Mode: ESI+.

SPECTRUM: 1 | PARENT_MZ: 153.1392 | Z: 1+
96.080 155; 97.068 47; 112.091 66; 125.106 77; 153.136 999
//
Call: The ion is C9H17N2+. Likely class: Azepanes. It comes off at 655 s.
Fragment ions: m/z 96.080 C6H10N+ (loss of C3H7N); m/z 125.106 C7H13N2+ (loss of C2H4)

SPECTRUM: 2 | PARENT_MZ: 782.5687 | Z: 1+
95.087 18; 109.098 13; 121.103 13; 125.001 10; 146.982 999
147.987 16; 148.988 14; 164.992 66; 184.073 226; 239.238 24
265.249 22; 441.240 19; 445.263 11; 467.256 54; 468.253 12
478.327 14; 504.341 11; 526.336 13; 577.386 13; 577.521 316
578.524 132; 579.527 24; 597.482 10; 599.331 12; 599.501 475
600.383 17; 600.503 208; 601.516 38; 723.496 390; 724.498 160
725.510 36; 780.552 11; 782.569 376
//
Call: The ion is C42H82NNaO8P+. Likely class: Glycerophospholipids. It comes off at 658 s.
Fragment ions: m/z 164.992 C2H7NaO5P+; m/z 723.496 C39H73NaO8P+ (loss of C3H9N); m/z 782.569 C42H82NNaO8P+ (precursor)

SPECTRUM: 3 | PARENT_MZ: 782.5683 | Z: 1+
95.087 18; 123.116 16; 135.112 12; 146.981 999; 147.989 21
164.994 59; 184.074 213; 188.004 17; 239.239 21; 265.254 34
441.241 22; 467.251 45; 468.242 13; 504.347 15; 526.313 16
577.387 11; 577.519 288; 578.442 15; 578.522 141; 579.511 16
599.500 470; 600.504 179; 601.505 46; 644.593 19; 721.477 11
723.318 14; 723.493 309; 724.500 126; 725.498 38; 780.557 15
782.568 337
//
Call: The ion is C42H82NNaO8P+. Likely class: Glycerophospholipids. It comes off at 689 s.
Fragment ions: m/z 146.981 C2H5NaO4P+; m/z 467.251 C23H41NaO6P+; m/z 723.493 C39H73NaO8P+ (loss of C3H9N); m/z 782.568 C42H82NNaO8P+ (precursor)

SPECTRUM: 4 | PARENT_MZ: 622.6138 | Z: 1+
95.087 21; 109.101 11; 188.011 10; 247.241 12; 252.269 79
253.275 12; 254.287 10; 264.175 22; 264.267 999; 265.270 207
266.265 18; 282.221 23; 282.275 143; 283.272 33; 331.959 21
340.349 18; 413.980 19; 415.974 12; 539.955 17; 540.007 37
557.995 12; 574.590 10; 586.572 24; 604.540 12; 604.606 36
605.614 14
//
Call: Lipid: Cer 18:1;O2/22:0 (C40H79NO3, [M+H]+). Double-bond positions are not determined. It comes off at 694 s.
Fragment ions: m/z 252.269 C17H34N+; m/z 264.267 C18H34N+; m/z 282.275 C18H36NO+

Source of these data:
Source given for the study: animalia
Instrument: maXis
Preparation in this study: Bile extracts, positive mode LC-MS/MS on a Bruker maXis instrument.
Method: positive mode LC-MS/MS, maXis
Material: bile
Study: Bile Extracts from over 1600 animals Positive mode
